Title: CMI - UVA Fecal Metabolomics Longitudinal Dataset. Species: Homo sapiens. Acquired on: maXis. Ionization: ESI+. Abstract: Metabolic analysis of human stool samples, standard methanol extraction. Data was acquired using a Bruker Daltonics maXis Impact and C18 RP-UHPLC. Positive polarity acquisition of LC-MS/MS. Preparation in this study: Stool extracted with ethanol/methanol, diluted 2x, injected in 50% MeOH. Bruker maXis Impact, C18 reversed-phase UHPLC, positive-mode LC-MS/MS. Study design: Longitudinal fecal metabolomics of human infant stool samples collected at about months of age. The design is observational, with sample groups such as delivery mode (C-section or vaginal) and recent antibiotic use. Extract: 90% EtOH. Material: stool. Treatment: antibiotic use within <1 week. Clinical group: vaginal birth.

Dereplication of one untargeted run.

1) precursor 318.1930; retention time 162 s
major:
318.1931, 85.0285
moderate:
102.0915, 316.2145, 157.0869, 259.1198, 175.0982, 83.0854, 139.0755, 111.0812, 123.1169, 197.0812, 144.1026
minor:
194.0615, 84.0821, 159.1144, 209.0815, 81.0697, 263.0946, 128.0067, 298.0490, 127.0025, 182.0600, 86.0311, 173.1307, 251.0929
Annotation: acylcarnitine; CAR 8:1;O2; C15H27NO6; [M+H]+.
Peak formulas, by exact mass: 81.0697: C6H9+ | 83.0854: C6H11+ | 84.0821: C5H10N+ | 85.0285: C4H5O2+ | 102.0915: C5H12NO+ | 111.0812: C7H11O+ | 123.1169: C9H15+ | 127.0025: C5H3O4+ | 139.0755: C8H11O2+ | 144.1026: C7H14NO2+ | 157.0869: C8H13O3+ | 175.0982: C8H15O4+ | 259.1198: C12H19O6+ | 318.1931: precursor

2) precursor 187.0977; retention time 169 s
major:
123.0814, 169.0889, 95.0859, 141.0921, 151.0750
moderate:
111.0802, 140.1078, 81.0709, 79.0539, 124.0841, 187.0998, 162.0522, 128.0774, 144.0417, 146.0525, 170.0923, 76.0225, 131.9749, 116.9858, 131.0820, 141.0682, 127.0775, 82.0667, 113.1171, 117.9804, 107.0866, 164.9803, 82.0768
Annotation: Likely formula C9H14O4 ([M+H]+, ion C9H15O4+).
Peak formulas, by exact mass: 79.0539: C6H7+ | 81.0709: C6H9+ | 95.0859: C7H11+ | 107.0866: C8H11+ | 111.0802: C7H11O+ | 123.0814: C8H11O+ | 141.0921: C8H13O2+

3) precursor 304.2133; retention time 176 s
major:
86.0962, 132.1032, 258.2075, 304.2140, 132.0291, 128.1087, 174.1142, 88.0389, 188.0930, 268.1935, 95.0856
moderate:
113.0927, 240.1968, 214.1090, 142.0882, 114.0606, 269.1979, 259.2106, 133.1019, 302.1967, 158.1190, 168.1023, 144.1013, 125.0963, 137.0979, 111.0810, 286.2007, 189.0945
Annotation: Ion formula probably C15H30NO5+.
Peak formulas, by exact mass: 86.0962: C5H12N+ | 88.0389: C3H6NO2+ | 95.0856: C7H11+ | 111.0810: C7H11O+ | 125.0963: C8H13O+ | 132.0291: C4H6NO4+ | 132.1032: C6H14NO2+ | 133.1019: C10H13+ | 158.1190: C8H16NO2+ | 174.1142: C8H16NO3+ | 188.0930: C8H14NO4+ | 240.1968: C14H26NO2+ | 258.2075: C14H28NO3+ | 268.1935: C15H26NO3+ | 304.2140: precursor
